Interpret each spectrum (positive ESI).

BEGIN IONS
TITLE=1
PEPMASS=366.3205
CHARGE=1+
57.0697 8 C4H9+
71.0850 13 C5H11+
85.1007 23 C6H13+
89.0592 100
107.0694 22 C4H11O3+
133.0852 90
151.0959 18 C6H15O4+
177.1117 23
195.1221 87 C8H19O5+ loss of C11H25N
349.2944 14 C19H41O5+ loss of NH3
END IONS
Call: Ion C19H44NO5+, likely [M+NH4]+ of C19H40O5; structure open. Class: Organooxygen compounds. Confidence 0.98. Eluted at 9.9 min.
Possible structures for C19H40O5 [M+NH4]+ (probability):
  2-[2-[2-(2-undecoxyethoxy)ethoxy]ethoxy]ethanol, CCCCCCCCCCCOCCOCCOCCOCCO 49%
  something else 51%

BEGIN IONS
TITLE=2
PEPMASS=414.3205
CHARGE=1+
71.0850 24 C5H11+
85.1012 21 C6H13+
89.0592 34
121.0641 58 C8H9O+
133.0854 35
165.0904 76 C10H13O2+
209.1158 26 C12H17O3+
271.1528 100 C14H23O5+ loss of C9H21N
347.2591 21
396.2946 24
END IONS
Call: Ion C23H44NO5+, likely [M+NH4]+ of C23H40O5; structure open. Confidence 0.93. Eluted at 10.1 min.
Possible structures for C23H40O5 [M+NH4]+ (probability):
  CCCCCCC(C)(C)c1ccc(OCCOCCOCCOCCO)cc1 30%
  something else 70%

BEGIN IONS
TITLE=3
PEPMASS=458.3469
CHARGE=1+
71.0851 24 C5H11+
89.0591 84
121.0642 74 C8H9O+
133.0853 96
165.0905 100 C10H13O2+
209.1164 44 C12H17O3+
247.2052 32 C17H27O+
291.2309 52
315.1790 87 C16H27O6+ loss of C9H21N
331.2619 40 C22H35O2+ loss of C3H13NO4
END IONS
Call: Composition C25H48NO6+; not identified further. Class: Benzene and substituted derivatives. Confidence 1.00. Eluted at 10.1 min.

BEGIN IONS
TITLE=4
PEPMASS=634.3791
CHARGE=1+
89.0593 25 C4H9O2+
111.0798 23 C7H11O+
125.0956 44 C8H13O+
133.0852 29 C6H13O3+
143.0697 41 C7H11O3+
175.0959 27 C8H15O4+
189.1116 21 C9H17O4+
203.1273 93 C10H19O4+
415.2313 100 C21H35O8+
443.2623 58 C23H39O8+ loss of C8H17NO4
END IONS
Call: Ion C31H56NO12+, likely [M+NH4]+ of C31H52O12; structure open. Confidence 0.98. Eluted at 10.1 min.

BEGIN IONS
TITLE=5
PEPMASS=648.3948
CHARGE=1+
89.0590 23 C4H9O2+
111.0801 23 C7H11O+
125.0955 54 C8H13O+
133.0855 20 C6H13O3+
135.0803 21 C9H11O+
153.0900 20 C9H13O2+
189.1116 47 C9H17O4+
203.1273 100 C10H19O4+
429.2462 90 C22H37O8+
443.2617 50 C23H39O8+
END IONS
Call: Ion C32H58NO12+, likely [M+NH4]+ of C32H54O12; structure open. Confidence 0.95. Eluted at 10.2 min.

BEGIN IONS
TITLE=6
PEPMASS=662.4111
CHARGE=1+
97.1009 13 C7H13+
107.0853 11 C8H11+
125.0955 48 C8H13O+
135.0803 14 C9H11O+
153.0904 19 C9H13O2+
157.1220 12 C9H17O2+
189.1113 10 C9H17O4+
203.1272 95 C10H19O4+
411.2397 15
443.2626 100 C23H39O8+
END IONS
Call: Ion C33H60NO12+, likely [M+NH4]+ of C33H56O12; structure open. Confidence 0.96. Eluted at 10.4 min.
Possible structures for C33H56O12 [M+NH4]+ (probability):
  COC(=O)CCCCCCCC(=O)OCC(COC(=O)CCCCCCCC(=O)OC)OC(=O)CCCCCCCC(=O)OC (in silico) 17%
  something else 83%

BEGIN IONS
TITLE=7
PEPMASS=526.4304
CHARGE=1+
89.0590 80
107.0701 11 C4H11O3+
130.0862 7
133.0853 100
177.1117 23
239.1500 6
283.1754 6
327.1984 15
508.4234 14
526.4346 12 C27H60NO8+ precursor
END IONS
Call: Ion C27H60NO8+, likely [M+NH4]+ of C27H56O8; structure open. Class: Organooxygen compounds. Confidence 0.95. Eluted at 10.4 min.
Possible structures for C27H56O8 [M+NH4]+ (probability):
  CCCCCCCCCCCCCOCCOCCOCCOCCOCCOCCOCCO 19%
  CCCCCCCCCCCC(C)OCCOCCOCCOCCOCCOCCOCCO (in silico) 10%
  something else 71%

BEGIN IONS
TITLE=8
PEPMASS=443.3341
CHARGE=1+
95.0850 1 C7H11+
107.0849 1 C8H11+
109.1005 1 C8H13+
123.1163 1 C9H15+
125.0955 1 C8H13O+
142.9382 1
203.1273 1 C10H19O4+
357.2029 1
425.2989 1
443.3329 100 C23H48NaO6+ precursor
END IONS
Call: Ion C23H48NaO6+, likely [M+Na]+ of C23H48O6; structure open. Class: Organooxygen compounds. This ion alone may not settle the call. Confidence 0.90. Eluted at 10.5 min.

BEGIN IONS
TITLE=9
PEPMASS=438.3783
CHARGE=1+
71.0851 10 C5H11+
85.1007 10 C6H13+
89.0592 79
107.0696 10 C4H11O3+
130.0859 6
133.0853 100
151.0960 15 C6H15O4+
177.1117 18
195.1213 11 C8H19O5+
239.1481 73 C10H23O6+ loss of C13H29N
END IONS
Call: Ion C23H52NO6+, likely [M+NH4]+ of C23H48O6; structure open. Class: Organooxygen compounds. Confidence 0.94. Eluted at 10.5 min.
Possible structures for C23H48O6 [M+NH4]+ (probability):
  2-[2-[2-[2-(2-tridecoxyethoxy)ethoxy]ethoxy]ethoxy]ethanol, CCCCCCCCCCCCCOCCOCCOCCOCCOCCO 22%
  CCCCCCCCCCCC(C)OCCOCCOCCOCCOCCO (in silico) 5%
  something else 73%

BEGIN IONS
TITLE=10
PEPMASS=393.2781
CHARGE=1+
69.0696 6 C5H9+
109.1004 8 C8H13+
173.0953 11 C12H13O+
199.1113 8 C14H15O+ loss of C13H22O
225.1273 5 C16H17O+ loss of C11H20O
237.1270 8 C17H17O+ loss of C10H20O
265.1579 13 C19H21O+ loss of C8H16O
375.2657 18 C27H35O+ loss of H2O
383.9992 5
393.2777 100 C27H37O2+ precursor
END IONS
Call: Composition C27H37O2+; not identified further. Confidence 0.97. Eluted at 10.5 min.

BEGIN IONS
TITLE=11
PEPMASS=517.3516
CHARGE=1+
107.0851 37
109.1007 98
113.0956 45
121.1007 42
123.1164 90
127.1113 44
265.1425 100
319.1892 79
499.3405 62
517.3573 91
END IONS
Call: No annotation. Eluted at 10.7 min.

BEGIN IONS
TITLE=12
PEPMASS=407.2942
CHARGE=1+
69.0694 16 C5H9+
173.0955 19 C12H13O+
199.1110 23 C14H15O+
227.1424 8 C16H19O+ loss of C12H20O
237.1267 18 C17H17O+ loss of C11H22O
263.1424 9 C19H19O+ loss of C9H20O
265.1577 31 C19H21O+ loss of C9H18O
281.1528 19 C19H21O2+ loss of C9H18
389.2819 36 C28H37O+ loss of H2O
407.2933 100 C28H39O2+ precursor
END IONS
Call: Composition C28H39O2+; not identified further. Confidence 0.97. Eluted at 10.7 min.

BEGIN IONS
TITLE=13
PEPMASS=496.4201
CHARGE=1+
89.0591 81
107.0697 9 C4H11O3+
130.0858 6
133.0853 100
151.0957 5 C6H15O4+
177.1115 31
195.1217 8 C8H19O5+
239.1480 9 C10H23O6+
283.1742 44 C12H27O7+
END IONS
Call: Ion C26H58NO7+, likely [M+NH4]+ of C26H54O7; structure open. Class: Organooxygen compounds. Confidence 0.91. Eluted at 10.7 min.
Possible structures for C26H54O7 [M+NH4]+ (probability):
  3,6,9,12,15,18-Hexaoxadotriacontan-1-ol, CCCCCCCCCCCCCCOCCOCCOCCOCCOCCOCCO 30%
  CCCCCCCCCCCCC(C)OCCOCCOCCOCCOCCOCCO (in silico) 7%
  something else 63%

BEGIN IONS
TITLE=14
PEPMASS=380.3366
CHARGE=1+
59.0487 39 C3H7O+
71.0850 39 C5H11+
85.1006 30 C6H13+
86.0594 31
87.0435 47 C4H7O2+
89.0592 88
103.0747 100 C5H11O2+
147.1009 65 C7H15O3+
163.0960 28 C7H15O4+
316.2832 64 C18H38NO3+ loss of C2H8O2
END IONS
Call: Composition C20H46NO5+; not identified further. Class: Organooxygen compounds. Confidence 0.98. Eluted at 10.9 min.

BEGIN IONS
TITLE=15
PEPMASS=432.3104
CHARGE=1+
109.1005 10 C8H13+
149.1320 10 C11H17+
151.1116 9 C10H15O+
179.1427 13 C12H19O+
192.1378 17 C12H18NO+
223.1684 14 C14H23O2+
291.2314 13 C19H31O2+ loss of C7H11NO2
396.2883 28 C26H38NO2+ loss of 2 H2O
414.2989 100 C26H40NO3+ loss of H2O
432.3088 43 C26H42NO4+ precursor
END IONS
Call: Composition C26H42NO4+; not identified further. Confidence 0.99. Eluted at 10.9 min.

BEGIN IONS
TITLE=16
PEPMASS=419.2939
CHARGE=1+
81.0693 8 C6H9+
95.0850 10 C7H11+
109.1005 14 C8H13+
121.1010 8 C9H13+
209.1311 8 C16H17+
211.1478 10 C16H19+
263.1420 10 C19H19O+ loss of C10H20O
265.1578 11 C19H21O+ loss of C10H18O
401.2819 18 C29H37O+ loss of H2O
419.2917 100 C29H39O2+ precursor
END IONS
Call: Precursor ion composition C29H39O2+; no structure assigned. Eluted at 10.9 min.

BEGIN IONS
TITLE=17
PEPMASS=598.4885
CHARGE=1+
57.0695 7 C4H9+
71.0851 18 C5H11+
85.1007 19 C6H13+
89.0592 100
97.1005 7 C7H13+
107.0698 10 C4H11O3+
117.0903 7 C6H13O2+
130.0856 8
133.0854 85
177.1117 23
END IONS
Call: Composition C31H68NO9+; not identified further. Class: Organooxygen compounds. Confidence 1.00. Eluted at 11.0 min.

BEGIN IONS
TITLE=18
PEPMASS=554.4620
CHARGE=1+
57.0695 8 C4H9+
71.0851 18 C5H11+
85.1007 18 C6H13+
89.0592 100
97.1008 7 C7H13+
107.0697 11 C4H11O3+
130.0859 9
133.0854 92
177.1116 23
327.2009 6 C14H31O8+
END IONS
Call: Ion C29H64NO8+, likely [M+NH4]+ of C29H60O8; structure open. Class: Organooxygen compounds. Confidence 0.97. Eluted at 11.0 min.
Possible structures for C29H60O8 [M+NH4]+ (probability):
  CCCCCCCCCCCCCCCOCCOCCOCCOCCOCCOCCOCCO 48%
  something else 52%

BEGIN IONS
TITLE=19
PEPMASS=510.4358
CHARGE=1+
57.0694 7 C4H9+
71.0850 17 C5H11+
85.1006 17 C6H13+
89.0591 100
107.0696 12 C4H11O3+
130.0856 9
133.0852 90
177.1114 27
239.1473 7 C10H23O6+
283.1740 17 C12H27O7+
END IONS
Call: Ion C27H60NO7+, likely [M+NH4]+ of C27H56O7; structure open. Class: Organooxygen compounds. Confidence 0.97. Eluted at 11.0 min.
Possible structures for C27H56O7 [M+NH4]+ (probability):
  CCCCCCCCCCCCCCCOCCOCCOCCOCCOCCOCCO 50%
  something else 50%

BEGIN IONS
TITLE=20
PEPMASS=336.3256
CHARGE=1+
81.0694 19 C6H9+
83.0850 14 C6H11+
95.0848 28 C7H11+
97.1008 18 C7H13+
109.1006 25 C8H13+
123.1162 16 C9H15+
135.1162 14 C10H15+
301.2877 66 C22H37+ loss of H2O + NH3
319.2982 100 C22H39O+ loss of NH3
336.3245 91 C22H42NO+ precursor
END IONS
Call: Composition C22H42NO+; not identified further. Confidence 0.98. Eluted at 11.3 min.

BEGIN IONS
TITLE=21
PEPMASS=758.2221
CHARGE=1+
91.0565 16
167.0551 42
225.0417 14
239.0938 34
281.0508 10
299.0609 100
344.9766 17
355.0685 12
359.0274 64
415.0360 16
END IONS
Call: Unknown. Eluted at 11.5 min.

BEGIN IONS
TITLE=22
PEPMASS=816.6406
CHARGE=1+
85.1013 19 C6H13+
87.0441 10 C4H7O2+
89.0592 100 C4H9O2+
97.1011 7 C7H13+
111.1172 10 C8H15+
130.0865 11
133.0855 71 C6H13O3+
177.1122 26 C8H17O4+
479.4194 7
656.1936 8
END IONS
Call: Ion C42H90NO13+, likely [M+NH4]+ of C42H86O13; structure open. Class: Organooxygen compounds. Confidence 0.93. Eluted at 11.7 min.
Possible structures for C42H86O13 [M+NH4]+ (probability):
  CCCCCCCCCCCCCCCCCCOCCOCCOCCOCCOCCOCCOCCOCCOCCOCCOCCOCCO 30%
  something else 70%

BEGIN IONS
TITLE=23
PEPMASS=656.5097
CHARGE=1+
67.0538 12 C5H7+
95.0850 12 C7H11+
109.1006 48 C8H13+
155.1068 18 C9H15O2+
173.1166 43 C9H17O3+
383.2412 81 C21H35O6+
446.3455 21 C24H48NO6+
467.3714 100 C28H51O5+ loss of C9H19NO3
481.3897 11
544.1915 14
END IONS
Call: Composition C37H70NO8+; not identified further. Class: Glycerolipids. Confidence 0.99. Eluted at 11.9 min.

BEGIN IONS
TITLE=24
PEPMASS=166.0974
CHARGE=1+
124.0864 63 C6H10N3+ loss of C2H2O
125.0704 7 C6H9N2O+ loss of C2H3N
166.0969 100 C8H12N3O+ precursor
END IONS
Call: Ion C8H12N3O+, likely [M+H]+ of C8H11N3O; structure open. Class: Organonitrogen compounds. Confidence 1.00. Eluted at 11.9 min.
Possible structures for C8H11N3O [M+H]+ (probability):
  N-(4,6-dimethylpyrimidin-2-yl)acetamide, CC(=O)Nc1nc(C)cc(C)n1 5%
  N-(2,5-dimethylpyrimidin-4-yl)acetamide, CC(=O)Nc1nc(C)ncc1C (in silico) 5%
  something else 90%

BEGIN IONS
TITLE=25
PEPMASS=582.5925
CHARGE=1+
102.1415 6
111.9454 6
237.9872 8
281.2661 10
281.2928 32
282.2786 100 C18H36NO+
299.3044 62 C18H39N2O+
452.8592 7
497.2898 20
567.5197 6
END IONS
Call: Composition C36H76N3O2+; not identified further. This ion alone may not settle the call. Confidence 0.97. Eluted at 13.0 min.

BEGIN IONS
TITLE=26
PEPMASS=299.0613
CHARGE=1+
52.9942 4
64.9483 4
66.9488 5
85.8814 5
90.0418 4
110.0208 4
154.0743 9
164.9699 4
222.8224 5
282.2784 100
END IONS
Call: Unknown. Eluted at 13.2 min.

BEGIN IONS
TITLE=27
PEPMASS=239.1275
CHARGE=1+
89.0591 86 C4H9O2+ loss of C9H10O2
133.0856 68 C6H13O3+ loss of C7H6O
165.0909 23 C10H13O2+ loss of C3H6O2
179.0696 22 C10H11O3+ loss of C3H8O
179.1057 27 C11H15O2+ loss of C2H4O2
193.0854 21 C11H13O3+ loss of C2H6O
211.1112 26
221.1157 33 C13H17O3+ loss of H2O
233.9218 28
239.1265 100 C13H19O4+ precursor
END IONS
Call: Ion C13H19O4+, likely [M+H]+ of C13H18O4; structure open. Confidence 0.96. Eluted at 14.7 min.

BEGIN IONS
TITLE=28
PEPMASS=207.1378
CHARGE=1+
147.0800 14 C10H11O+ loss of C3H8O
147.1160 12 C11H15+ loss of C2H4O2
151.0751 8 C9H11O2+ loss of C4H8
161.0954 13 C11H13O+ loss of C2H6O
161.1312 8 C12H17+ loss of CH2O2
165.0910 8 C10H13O2+ loss of C3H6
179.1058 10 C11H15O2+ loss of C2H4
189.0906 12
189.1264 15 C13H17O+ loss of H2O
207.1370 100 C13H19O2+ precursor
END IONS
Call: Composition C13H19O2+; not identified further. Confidence 1.00. Eluted at 15.0 min.

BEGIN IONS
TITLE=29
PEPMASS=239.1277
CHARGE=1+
89.0592 46 C4H9O2+ loss of C9H10O2
133.0854 38 C6H13O3+ loss of C7H6O
165.0912 21 C10H13O2+ loss of C3H6O2
179.0700 38 C10H11O3+ loss of C3H8O
179.1054 42 C11H15O2+ loss of C2H4O2
193.0856 30 C11H13O3+ loss of C2H6O
193.1220 26 C12H17O2+ loss of CH2O2
211.1122 29
221.1158 40 C13H17O3+ loss of H2O
239.1272 100 C13H19O4+ precursor
END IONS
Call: Ion C13H19O4+, likely [M+H]+ of C13H18O4; structure open. Confidence 0.95. Eluted at 15.0 min.
Possible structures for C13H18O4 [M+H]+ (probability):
  CC12CCC(=O)C(CCC(=O)O)C1CCC2=O 9%
  CC12C=CC3(OO1)C(C)(C)CCC(=O)C3(C)O2 7%
  something else 84%

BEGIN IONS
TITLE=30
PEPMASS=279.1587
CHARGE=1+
149.0223 37 C8H5O3+ loss of C8H18O
173.0944 41 C12H13O+ loss of C4H10O3
205.1208 46 C13H17O2+ loss of C3H6O2
215.1050 40 C14H15O2+ loss of C2H8O2
219.1004 62 C13H15O3+ loss of C3H8O
219.1371 44 C14H19O2+ loss of C2H4O2
233.1160 67 C14H17O3+ loss of C2H6O
261.1113 53
261.1479 46 C16H21O3+ loss of H2O
279.1599 100 C16H23O4+ precursor
END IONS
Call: Ion C16H23O4+, likely [M+H]+ of C16H22O4; structure open. Confidence 0.91. Eluted at 15.0 min.

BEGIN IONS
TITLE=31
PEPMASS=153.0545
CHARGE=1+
107.0485 5 C7H7O+ loss of CH2O2
111.0436 12 C6H7O2+ loss of C2H2O
111.0801 8
121.0278 6 C7H5O2+ loss of CH4O
125.0226 5 C6H5O3+ loss of C2H4
125.0593 22 C7H9O2+ loss of CO
125.0953 6
135.0436 9 C8H7O2+ loss of H2O
135.0798 8
153.0553 100 C8H9O3+ precursor
END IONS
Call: Composition C8H9O3+; not identified further. Confidence 1.00. Eluted at 15.9 min.

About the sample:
Source given for the study: environmental samples
Acquired on: LTQ Orbitrap Elite
Preparation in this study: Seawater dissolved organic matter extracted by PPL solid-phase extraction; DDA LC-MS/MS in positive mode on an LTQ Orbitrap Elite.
Setting: coastal pier, diel sampling
Material: seawater dissolved organic matter
Method: positive mode DDA LC-MS/MS, LTQ Orbitrap Elite
Extract: PPL solid-phase extraction
Data set: Scripps Diel Pier Study 2022 DOM Positive Mode
Keywords: DOM, Non-targeted LC-MS/MS, marine, diel
